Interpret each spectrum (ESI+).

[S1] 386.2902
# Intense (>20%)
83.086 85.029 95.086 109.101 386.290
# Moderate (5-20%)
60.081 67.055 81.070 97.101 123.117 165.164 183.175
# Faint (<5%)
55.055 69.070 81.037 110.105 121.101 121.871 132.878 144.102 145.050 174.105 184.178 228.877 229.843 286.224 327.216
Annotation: [M+H]+ of CAR 14:1;O, C21H39NO5 (rule-based lipid annotation). It comes off at 4.4 min.

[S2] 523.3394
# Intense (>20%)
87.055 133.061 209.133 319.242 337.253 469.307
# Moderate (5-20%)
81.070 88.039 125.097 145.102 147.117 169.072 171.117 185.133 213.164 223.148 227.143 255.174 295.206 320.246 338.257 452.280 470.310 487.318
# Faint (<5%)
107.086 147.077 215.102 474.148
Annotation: Level 3: C28H46N2O7 | [M+H]+ | Asn-CA or isomer | CC(CCC(=O)NC(CC(N)=O)C(=O)O)C1CCC2C3C(O)CC4CC(O)CCC4(C)C3CC(O)C12C. It comes off at 3.7 min.

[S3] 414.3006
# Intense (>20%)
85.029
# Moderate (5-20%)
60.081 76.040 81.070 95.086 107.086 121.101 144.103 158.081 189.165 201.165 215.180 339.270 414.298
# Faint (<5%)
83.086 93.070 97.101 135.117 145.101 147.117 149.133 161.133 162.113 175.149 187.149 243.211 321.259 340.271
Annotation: Composition C26H40NO3+; not identified further. May be an in-source fragment. It comes off at 4.4 min.

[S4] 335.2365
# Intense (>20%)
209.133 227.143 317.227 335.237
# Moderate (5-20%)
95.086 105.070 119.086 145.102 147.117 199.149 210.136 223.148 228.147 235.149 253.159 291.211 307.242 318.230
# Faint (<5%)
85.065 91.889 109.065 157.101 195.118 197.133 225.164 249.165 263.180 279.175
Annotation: Ion formula probably C24H31O+. It comes off at 4.0 min.

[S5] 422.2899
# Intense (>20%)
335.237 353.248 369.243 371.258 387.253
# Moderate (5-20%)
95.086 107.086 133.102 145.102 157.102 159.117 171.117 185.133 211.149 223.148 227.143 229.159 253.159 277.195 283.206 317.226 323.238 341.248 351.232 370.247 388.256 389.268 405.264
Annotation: Best formula C24H36O5 as [M+NH4]+; not identified further. It comes off at 3.7 min.

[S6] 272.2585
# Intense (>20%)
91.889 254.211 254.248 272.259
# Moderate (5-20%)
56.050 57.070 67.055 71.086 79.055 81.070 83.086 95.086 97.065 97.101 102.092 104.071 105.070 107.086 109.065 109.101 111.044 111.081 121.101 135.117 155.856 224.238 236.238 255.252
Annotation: Composition C16H34NO2+; not identified further. It comes off at 4.4 min.

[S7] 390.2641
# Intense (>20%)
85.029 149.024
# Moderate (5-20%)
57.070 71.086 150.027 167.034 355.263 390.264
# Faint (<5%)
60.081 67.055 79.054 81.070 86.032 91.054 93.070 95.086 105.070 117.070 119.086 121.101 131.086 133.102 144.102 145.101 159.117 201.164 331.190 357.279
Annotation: Composition C23H36NO4+; not identified further. Class: Fatty Acyls. It comes off at 4.5 min.

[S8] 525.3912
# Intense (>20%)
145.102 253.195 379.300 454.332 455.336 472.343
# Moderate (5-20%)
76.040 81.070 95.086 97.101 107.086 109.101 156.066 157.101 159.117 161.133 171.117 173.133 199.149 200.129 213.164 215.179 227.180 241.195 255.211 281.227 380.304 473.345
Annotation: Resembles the [M+NH4]+ spectrum of trihydroxycholestanoic acid (CC(CCCC(C)C1CCC2C3C(O)CC4CC(O)CCC4(C)C3CC(O)C12C)C(=O)O, m/z 468.3684); the precursor differs by +C2H3NO. (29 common, 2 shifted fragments) Formula C29H49NO6, [M+NH4]+. The formula is firmer than the structure. It comes off at 4.5 min.

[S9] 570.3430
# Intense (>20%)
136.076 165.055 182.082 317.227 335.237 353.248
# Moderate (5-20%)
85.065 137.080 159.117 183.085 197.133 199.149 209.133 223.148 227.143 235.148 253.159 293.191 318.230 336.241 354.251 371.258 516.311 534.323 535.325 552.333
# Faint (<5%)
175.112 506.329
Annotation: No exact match. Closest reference: Tyr-aMCA, CC(CCC(=O)NC(Cc1ccc(O)cc1)C(=O)O)C1CCC2C3C(O)C(O)C4CC(O)CCC4(C)C3CCC12C ([M+H]+ 572.3582), shifted by -2.0157 (-H2). 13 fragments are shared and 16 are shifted. Likely C33H47NO7, observed as [M+H]+. Suggests two fewer hydrogens (one more ring or double bond). The link is tentative. It comes off at 3.9 min.

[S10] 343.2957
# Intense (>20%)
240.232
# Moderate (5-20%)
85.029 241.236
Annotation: Composition C19H39N2O3+; not identified further. Class: Carboxylic acids and derivatives. It comes off at 4.2 min.

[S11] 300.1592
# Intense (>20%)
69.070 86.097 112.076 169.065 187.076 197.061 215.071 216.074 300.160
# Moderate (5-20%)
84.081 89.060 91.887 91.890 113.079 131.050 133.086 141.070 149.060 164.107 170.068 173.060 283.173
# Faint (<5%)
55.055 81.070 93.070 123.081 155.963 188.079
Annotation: C18H22NO3+; most likely C18H21NO3 as [M+H]+. No structure assigned. It comes off at 4.0 min.
Possible structures for C18H21NO3 [M+H]+ (probability): O=C(C=CC=CC=Cc1ccc(O)c(O)c1)N1CCCCC1, p=0.45; O=C(CC=CC=Cc1ccc2c(c1)OCO2)N1CCCCC1, p=0.09; not listed, p=0.46

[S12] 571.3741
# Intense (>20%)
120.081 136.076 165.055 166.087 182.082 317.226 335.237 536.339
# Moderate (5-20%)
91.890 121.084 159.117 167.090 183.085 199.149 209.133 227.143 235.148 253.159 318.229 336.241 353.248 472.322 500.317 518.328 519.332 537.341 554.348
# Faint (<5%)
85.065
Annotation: C33H51N2O6+; most likely C33H47NO6 as [M+NH4]+. No structure assigned. Class: Steroids and steroid derivatives. It comes off at 4.3 min.
Possible structures for C33H47NO6 [M+NH4]+ (probability): CC(CCC(=O)NC(Cc1ccccc1)C(=O)O)C1CCC2C3C(=O)CC4CC(O)CCC4(C)C3CC(O)C12C (in silico), p=0.11; 7-oxotyrosinolithocholic acid, CC(CCC(=O)NC(Cc1ccc(O)cc1)C(=O)O)C1CCC2C3C(=O)CC4CC(O)CCC4(C)C3CCC12C, p=0.05; not listed, p=0.84

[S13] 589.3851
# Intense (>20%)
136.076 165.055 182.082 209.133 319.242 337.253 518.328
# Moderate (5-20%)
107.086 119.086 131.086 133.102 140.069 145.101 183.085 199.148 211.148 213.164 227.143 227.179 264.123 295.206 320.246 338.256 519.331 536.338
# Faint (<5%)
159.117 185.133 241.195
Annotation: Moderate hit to Tyr-CA, CC(CCC(=O)NC(Cc1ccc(O)cc1)C(=O)O)C1CCC2C3C(O)CC4CC(O)CCC4(C)C3CC(O)C12C; C33H49NO7 as [M+NH4]+. The formula is firmer than the structure. It comes off at 4.1 min.

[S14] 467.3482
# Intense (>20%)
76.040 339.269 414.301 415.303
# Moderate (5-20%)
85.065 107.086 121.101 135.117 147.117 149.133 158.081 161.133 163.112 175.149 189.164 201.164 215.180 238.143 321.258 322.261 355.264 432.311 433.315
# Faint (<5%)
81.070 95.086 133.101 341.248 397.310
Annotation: [M+NH4]+ of C26H43NO5. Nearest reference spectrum Glycoursodeoxycholic acid, CC(CCC(=O)NCC(=O)O)C1CCC2C3C(O)CC4CC(O)CCC4(C)C3CCC12C; the fit is partial, so an isomer is as likely. It comes off at 4.4 min.

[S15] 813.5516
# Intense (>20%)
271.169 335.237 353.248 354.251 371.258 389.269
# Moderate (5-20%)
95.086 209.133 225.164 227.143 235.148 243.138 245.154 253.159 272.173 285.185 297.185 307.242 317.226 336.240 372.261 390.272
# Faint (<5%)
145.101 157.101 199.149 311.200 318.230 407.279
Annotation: Composition C48H77O10+; not identified further. Class: Steroids and steroid derivatives. It comes off at 4.0 min.
Possible structures for C24H38O5 [2M+H]+ (probability): 3-alpha-7-beta-12-keto, CC(CCC(=O)O)C1CCC2C3C(O)CC4CC(O)CCC4(C)C3CC(=O)C12C, p=0.30; not listed, p=0.70

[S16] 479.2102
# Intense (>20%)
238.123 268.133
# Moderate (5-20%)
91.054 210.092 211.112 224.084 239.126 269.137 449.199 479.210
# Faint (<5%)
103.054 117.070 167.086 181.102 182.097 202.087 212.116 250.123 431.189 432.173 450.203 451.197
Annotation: C28H32ClN2O3+; most likely C28H31ClN2O3 as [M+H]+. No structure assigned. It comes off at 3.6 min.

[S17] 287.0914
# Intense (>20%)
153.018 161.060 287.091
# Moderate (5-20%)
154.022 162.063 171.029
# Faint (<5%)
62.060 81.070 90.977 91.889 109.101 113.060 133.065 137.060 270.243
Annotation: [M+H]+, C16H14O5, COc1ccc(C2CC(=O)c3c(O)cc(O)cc3O2)cc1, isosakuranetin [level 2]. Compound class: Phenylpropanoids and polyketides > Flavonoids. It comes off at 4.4 min.

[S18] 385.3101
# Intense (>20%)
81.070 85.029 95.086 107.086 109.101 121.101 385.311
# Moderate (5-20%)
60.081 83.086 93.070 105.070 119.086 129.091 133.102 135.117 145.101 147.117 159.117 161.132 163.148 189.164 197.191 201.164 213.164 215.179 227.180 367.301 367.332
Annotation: Composition C26H41O2+; not identified further. It comes off at 4.2 min.

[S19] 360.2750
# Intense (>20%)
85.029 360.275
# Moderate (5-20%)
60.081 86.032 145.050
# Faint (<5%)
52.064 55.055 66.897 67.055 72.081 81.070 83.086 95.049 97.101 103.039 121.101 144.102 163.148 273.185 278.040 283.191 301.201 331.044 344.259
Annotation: Level 3: CAR 12:0;O | C19H37NO5 | [M+H]+. It comes off at 4.0 min.

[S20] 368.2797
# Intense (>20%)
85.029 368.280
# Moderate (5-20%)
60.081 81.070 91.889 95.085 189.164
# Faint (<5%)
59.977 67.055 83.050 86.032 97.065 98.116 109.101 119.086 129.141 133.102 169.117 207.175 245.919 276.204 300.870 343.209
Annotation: Composition C21H38NO4+; not identified further. Class: Fatty Acyls. It comes off at 4.5 min.

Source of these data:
Source: Homo sapiens
Acquired on: Q Exactive
Preparation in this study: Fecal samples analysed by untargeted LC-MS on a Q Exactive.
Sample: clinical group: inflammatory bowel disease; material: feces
Dataset: IBD Stool Samples Metabolomics
